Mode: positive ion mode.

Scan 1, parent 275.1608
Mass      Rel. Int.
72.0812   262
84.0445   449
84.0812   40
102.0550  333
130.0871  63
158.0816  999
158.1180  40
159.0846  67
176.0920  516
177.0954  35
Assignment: Likely formula C12H22N2O5 ([M+H]+, ion C12H23N2O5+). Likely class: Carboxylic acids and derivatives. RT 131 s.
Candidates for C12H22N2O5 [M+H]+, with the chance of each: 0.11 CCOC(=O)C(CCC(=O)O)NC(=O)C(N)C(C)C (in silico) | 0.89 other

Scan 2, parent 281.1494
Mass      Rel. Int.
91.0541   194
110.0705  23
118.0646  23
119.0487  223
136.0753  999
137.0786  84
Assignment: Neutral formula C14H20N2O4 ([M+H]+); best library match Tyrosyl-Valine, SMILES CC(C)C(NC(=O)C(N)Cc1ccc(O)cc1)C(=O)O. (Organic acids and derivatives > Carboxylic acids and derivatives). RT 163 s.

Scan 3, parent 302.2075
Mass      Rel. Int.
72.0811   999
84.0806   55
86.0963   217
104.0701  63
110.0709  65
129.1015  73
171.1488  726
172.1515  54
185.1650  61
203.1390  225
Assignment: Likely formula C14H27N3O4 ([M+H]+, ion C14H28N3O4+). Likely class: Polypeptides. RT 157 s.

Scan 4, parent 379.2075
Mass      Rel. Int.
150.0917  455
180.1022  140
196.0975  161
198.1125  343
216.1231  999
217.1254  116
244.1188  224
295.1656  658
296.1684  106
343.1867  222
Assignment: Likely formula C16H30N2O8 ([M+H]+, ion C16H31N2O8+). Likely class: Carboxylic acids and derivatives. RT 146 s.
Candidates for C16H30N2O8 [M+H]+, with the chance of each: 0.10 CC(C)C(NC(=O)C(NCC(=O)C(O)C(O)C(O)CO)C(C)C)C(=O)O (in silico) | 0.04 CC(C)C(NC(=O)C(NCC1(O)OCC(O)C(O)C1O)C(C)C)C(=O)O (in silico) | 0.86 other

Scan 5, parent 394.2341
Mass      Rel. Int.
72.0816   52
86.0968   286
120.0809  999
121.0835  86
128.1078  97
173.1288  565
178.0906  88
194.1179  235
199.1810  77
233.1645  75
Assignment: Likely formula C20H31N3O5 ([M+H]+, ion C20H32N3O5+). RT 232 s.

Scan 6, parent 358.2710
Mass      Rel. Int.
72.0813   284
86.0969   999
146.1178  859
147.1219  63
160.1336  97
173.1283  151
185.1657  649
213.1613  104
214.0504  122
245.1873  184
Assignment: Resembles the [M+H]+ spectrum of H-Leu-Ile-OH (CCC(C)C(NC(=O)C(N)CC(C)C)C(=O)O, m/z 245.1860); the precursor differs by +C6H11NO. Likely C18H35N3O4, observed as [M+H]+. The link is tentative. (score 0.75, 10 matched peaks). RT 236 s.

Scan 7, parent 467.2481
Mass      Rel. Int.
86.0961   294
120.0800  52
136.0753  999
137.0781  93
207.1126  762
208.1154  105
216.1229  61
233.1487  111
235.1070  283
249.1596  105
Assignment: Likely formula C22H34N4O7 ([M+H]+, ion C22H35N4O7+). Likely class: Polypeptides. RT 164 s.
Candidates for C22H34N4O7 [M+H]+, with the chance of each: 0.07 CC(C)CC(NC(=O)C(Cc1ccc(O)cc1)NC(=O)C(C)N)C(=O)NC(C(=O)O)C(C)O (in silico) | 0.03 CCC(C)C(NC(=O)C(Cc1ccc(O)cc1)NC(=O)C(C)N)C(=O)NC(C(=O)O)C(C)O (in silico) | 0.90 other

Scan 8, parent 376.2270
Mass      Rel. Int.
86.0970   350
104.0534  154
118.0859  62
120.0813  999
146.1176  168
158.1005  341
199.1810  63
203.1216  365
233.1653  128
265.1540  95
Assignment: Likely formula C17H33N3O4S ([M+H]+, ion C17H34N3O4S+). Likely class: Carboxylic acids and derivatives. RT 233 s.

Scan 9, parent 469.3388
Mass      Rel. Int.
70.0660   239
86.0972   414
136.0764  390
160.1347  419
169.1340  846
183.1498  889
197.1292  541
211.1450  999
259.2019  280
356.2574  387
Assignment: Likely formula C24H44N4O5 ([M+H]+, ion C24H45N4O5+). Likely class: Polypeptides. RT 264 s.

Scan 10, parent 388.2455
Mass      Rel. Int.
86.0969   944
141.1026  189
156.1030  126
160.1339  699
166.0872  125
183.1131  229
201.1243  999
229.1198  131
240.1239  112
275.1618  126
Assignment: Likely formula C18H33N3O6 ([M+H]+, ion C18H34N3O6+). Likely class: Polypeptides. RT 240 s.

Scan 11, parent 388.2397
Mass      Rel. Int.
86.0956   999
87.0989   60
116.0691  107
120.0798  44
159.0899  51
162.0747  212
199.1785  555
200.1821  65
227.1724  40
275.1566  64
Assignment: No confident match or formula. RT 206 s.

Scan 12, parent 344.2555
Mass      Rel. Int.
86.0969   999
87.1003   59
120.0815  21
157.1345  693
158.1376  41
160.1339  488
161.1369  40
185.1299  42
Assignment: Likely formula C17H33N3O4 ([M+H]+, ion C17H34N3O4+). Likely class: Polypeptides. RT 239 s.

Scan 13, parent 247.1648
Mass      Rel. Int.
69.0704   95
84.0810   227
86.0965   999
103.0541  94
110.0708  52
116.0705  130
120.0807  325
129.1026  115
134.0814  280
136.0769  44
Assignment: Likely formula C11H22N2O4 ([M+H]+, ion C11H23N2O4+). Likely class: Carboxylic acids and derivatives. RT 154 s.

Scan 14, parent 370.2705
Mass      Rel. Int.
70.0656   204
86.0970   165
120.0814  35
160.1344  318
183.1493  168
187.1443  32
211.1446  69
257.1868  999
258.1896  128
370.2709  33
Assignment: Likely formula C19H35N3O4 ([M+H]+, ion C19H36N3O4+). Likely class: Carboxylic acids and derivatives. RT 244 s.

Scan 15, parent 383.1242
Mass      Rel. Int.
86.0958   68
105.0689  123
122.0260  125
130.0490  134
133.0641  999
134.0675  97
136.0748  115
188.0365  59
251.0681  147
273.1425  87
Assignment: Unassigned. RT 192 s.

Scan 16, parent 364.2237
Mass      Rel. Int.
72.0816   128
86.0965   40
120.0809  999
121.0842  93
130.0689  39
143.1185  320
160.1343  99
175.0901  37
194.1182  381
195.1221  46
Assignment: Likely formula C19H29N3O4 ([M+H]+, ion C19H30N3O4+). RT 233 s.

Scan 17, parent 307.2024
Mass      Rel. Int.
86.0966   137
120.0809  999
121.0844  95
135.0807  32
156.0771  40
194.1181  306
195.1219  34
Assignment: Likely formula C17H26N2O3 ([M+H]+, ion C17H27N2O3+). Likely class: Carboxylic acids and derivatives. RT 243 s.
Candidates for C17H26N2O3 [M+H]+, with the chance of each: 0.07 CCOC(=O)C(Cc1ccccc1)NC(=O)C(N)CC(C)C | 0.06 CCOC(=O)C(Cc1ccccc1)NC(=O)C(N)C(C)CC (in silico) | 0.87 other

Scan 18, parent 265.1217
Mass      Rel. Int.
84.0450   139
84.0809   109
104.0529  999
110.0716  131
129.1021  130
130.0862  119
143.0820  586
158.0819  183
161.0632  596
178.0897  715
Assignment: Likely formula C10H20N2O4S ([M+H]+, ion C10H21N2O4S+). Likely class: Carboxylic acids and derivatives. RT 152 s.
Candidates for C10H20N2O4S [M+H]+, with the chance of each: 0.24 CCOC(=O)C(CCSC)NC(=O)C(N)CO (in silico) | 0.76 other

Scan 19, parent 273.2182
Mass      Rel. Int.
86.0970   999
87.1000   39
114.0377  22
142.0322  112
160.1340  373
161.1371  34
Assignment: Likely formula C14H28N2O3 ([M+H]+, ion C14H29N2O3+). Likely class: Carboxylic acids and derivatives. RT 236 s.

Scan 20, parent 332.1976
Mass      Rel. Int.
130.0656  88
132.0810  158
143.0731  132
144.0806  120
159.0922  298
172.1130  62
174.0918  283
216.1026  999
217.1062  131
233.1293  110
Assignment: Likely formula C18H25N3O3 ([M+H]+, ion C18H26N3O3+). Likely class: Carboxylic acids and derivatives. RT 235 s.
Candidates for C18H25N3O3 [M+H]+, with the chance of each: 0.22 CCOC(=O)C(Cc1c[nH]c2ccccc12)NC(=O)C(N)C(C)C (in silico) | 0.78 other

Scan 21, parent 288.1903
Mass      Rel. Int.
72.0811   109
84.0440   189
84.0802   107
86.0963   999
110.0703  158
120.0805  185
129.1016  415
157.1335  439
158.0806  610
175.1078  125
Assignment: Likely formula C13H25N3O4 ([M+H]+, ion C13H26N3O4+). Likely class: Carboxylic acids and derivatives. RT 167 s.

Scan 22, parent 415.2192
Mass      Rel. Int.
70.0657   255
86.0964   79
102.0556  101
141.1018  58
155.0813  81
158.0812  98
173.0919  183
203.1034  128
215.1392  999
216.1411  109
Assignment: Likely formula C18H30N4O7 ([M+H]+, ion C18H31N4O7+). Likely class: Polypeptides. RT 146 s.
Candidates for C18H30N4O7 [M+H]+, with the chance of each: 0.10 CC(NC(=O)C(N)CCC(=O)O)C(=O)N1CCCC1C(=O)NC(C(=O)O)C(C)C (in silico) | 0.04 CC(N)C(=O)NC(CCC(=O)O)C(=O)N1CCCC1C(=O)NC(C(=O)O)C(C)C (in silico) | 0.86 other

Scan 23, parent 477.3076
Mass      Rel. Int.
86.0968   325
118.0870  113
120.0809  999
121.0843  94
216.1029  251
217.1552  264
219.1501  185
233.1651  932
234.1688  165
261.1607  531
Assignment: Likely formula C25H40N4O5 ([M+H]+, ion C25H41N4O5+). Likely class: Polypeptides. RT 248 s.

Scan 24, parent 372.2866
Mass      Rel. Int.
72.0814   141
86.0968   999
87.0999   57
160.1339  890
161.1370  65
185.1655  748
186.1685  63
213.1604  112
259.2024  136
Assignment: Likely formula C19H37N3O4 ([M+H]+, ion C19H38N3O4+). Likely class: Polypeptides. RT 254 s.

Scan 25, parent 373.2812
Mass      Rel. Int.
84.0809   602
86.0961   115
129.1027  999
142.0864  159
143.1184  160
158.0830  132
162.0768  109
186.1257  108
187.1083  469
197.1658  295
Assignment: Likely formula C18H36N4O4 ([M+H]+, ion C18H37N4O4+). RT 129 s.

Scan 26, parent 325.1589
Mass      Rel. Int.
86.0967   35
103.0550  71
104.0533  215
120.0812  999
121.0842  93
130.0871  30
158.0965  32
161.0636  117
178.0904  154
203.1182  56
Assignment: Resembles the [M+H]+ spectrum of H-Phe-Met-OH (CSCCC(NC(=O)C(N)Cc1ccccc1)C(=O)O, m/z 297.1267); the precursor differs by +C2H4. So [M+H]+ of C16H24N2O3S. The link is tentative. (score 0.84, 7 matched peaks). RT 227 s.

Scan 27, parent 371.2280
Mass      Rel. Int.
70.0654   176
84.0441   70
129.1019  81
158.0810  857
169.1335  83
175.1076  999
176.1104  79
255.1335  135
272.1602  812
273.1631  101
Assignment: Likely formula C17H30N4O5 ([M+H]+, ion C17H31N4O5+). RT 162 s.
Candidates for C17H30N4O5 [M+H]+, with the chance of each: 0.14 CCOC(=O)C(CCC(N)=O)NC(=O)C1CCCN1C(=O)C(N)C(C)C (in silico) | 0.86 other

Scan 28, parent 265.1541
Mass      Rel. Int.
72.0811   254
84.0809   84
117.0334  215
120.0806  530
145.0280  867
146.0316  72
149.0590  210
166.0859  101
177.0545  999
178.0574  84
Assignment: C14H20N2O3, [M+H]+: Feruloylputrescine or an isomer (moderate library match). COc1cc(C=CC(=O)NCCCCN)ccc1O. (Cinnamic acids and derivatives). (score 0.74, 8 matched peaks). RT 157 s.

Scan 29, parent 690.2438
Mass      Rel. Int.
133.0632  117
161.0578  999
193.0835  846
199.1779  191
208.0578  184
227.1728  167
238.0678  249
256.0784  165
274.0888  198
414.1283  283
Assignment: C32H33FN9O8+ fits the precursor and fragments; [M+H]+ of C32H32FN9O8. Structure not assigned. RT 218 s.

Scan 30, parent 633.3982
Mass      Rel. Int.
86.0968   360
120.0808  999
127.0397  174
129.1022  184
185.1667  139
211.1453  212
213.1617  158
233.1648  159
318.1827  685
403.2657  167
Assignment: Likely formula C32H52N6O7 ([M+H]+, ion C32H53N6O7+). RT 264 s.

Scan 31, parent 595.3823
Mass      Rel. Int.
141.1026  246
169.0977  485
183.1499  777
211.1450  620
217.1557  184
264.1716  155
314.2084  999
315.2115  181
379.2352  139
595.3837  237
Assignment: Likely formula C29H50N6O7 ([M+H]+, ion C29H51N6O7+). Likely class: Polypeptides. RT 235 s.

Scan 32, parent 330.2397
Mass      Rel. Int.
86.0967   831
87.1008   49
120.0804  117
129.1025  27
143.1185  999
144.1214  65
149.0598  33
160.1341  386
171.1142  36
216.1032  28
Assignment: Likely formula C16H31N3O4 ([M+H]+, ion C16H32N3O4+). RT 238 s.

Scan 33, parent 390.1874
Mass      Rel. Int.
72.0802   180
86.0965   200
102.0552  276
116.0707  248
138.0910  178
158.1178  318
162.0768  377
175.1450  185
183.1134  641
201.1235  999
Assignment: Likely formula C16H27N3O8 ([M+H]+, ion C16H28N3O8+). RT 137 s.

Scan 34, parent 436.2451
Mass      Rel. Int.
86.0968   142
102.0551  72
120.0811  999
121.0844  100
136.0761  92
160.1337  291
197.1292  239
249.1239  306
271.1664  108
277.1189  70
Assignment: Likely formula C22H33N3O6 ([M+H]+, ion C22H34N3O6+). RT 254 s.
Candidates for C22H33N3O6 [M+H]+, with the chance of each: 0.12 CCOC(=O)C(CC(C)C)NC(=O)C(CCC(=O)O)NC(=O)C(N)Cc1ccccc1 (in silico) | 0.88 other

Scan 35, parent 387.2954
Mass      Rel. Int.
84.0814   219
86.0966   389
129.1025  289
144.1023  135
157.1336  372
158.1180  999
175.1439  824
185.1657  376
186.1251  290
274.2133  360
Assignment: Level 3: related to the [M+H]+ ion of leucylvalyllysine, CC(C)CC(N)C(=O)NC(C(=O)NC(CCCCN)C(=O)O)C(C)C, with +C2H4 (+28.0313 Da). Ion C19H39N4O4+, neutral C19H38N4O4. The link is tentative. RT 123 s.

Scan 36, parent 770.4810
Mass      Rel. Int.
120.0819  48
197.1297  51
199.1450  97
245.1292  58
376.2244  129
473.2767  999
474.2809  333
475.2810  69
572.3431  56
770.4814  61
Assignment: Likely formula C40H63N7O8 ([M+H]+, ion C40H64N7O8+). Likely class: Polypeptides. RT 263 s.
Candidates for C40H63N7O8 [M+H]+, with the chance of each: 0.15 CC(C)CC(NC(=O)C(Cc1ccccc1)NC(=O)C1CCCN1C(=O)C1CCCN1C(=O)C(NC(=O)C(NC(=O)C(N)C(C)C)C(C)C)C(C)C)C(=O)O (in silico) | 0.85 other

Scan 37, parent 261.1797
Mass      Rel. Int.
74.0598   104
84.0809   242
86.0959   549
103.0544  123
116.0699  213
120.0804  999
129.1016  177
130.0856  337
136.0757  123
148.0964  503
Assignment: Likely formula C12H24N2O4 ([M+H]+, ion C12H25N2O4+). Likely class: Carboxylic acids and derivatives. RT 165 s.
Candidates for C12H24N2O4 [M+H]+, with the chance of each: 0.11 CCC(C)C(N)C(=O)NC(C(=O)O)C(O)C(C)C (in silico) | 0.89 other

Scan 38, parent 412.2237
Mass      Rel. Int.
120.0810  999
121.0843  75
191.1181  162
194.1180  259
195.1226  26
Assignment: Likely formula C23H29N3O4 ([M+H]+, ion C23H30N3O4+). RT 260 s.
Candidates for C23H29N3O4 [M+H]+, with the chance of each: 0.16 CCOC(=O)C(Cc1ccccc1)NC(=O)C(Cc1ccccc1)NC(=O)C(C)N (in silico) | 0.84 other

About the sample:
Source given for the study: food metagenome
Instrument: maXis
Preparation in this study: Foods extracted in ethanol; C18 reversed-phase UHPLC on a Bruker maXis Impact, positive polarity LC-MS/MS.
This injection: method: C18 RP-UHPLC, positive mode, maXis Impact; dose: 1x dilution; material: food; extract: ethanol
Title: FOOD Project - Plate 1
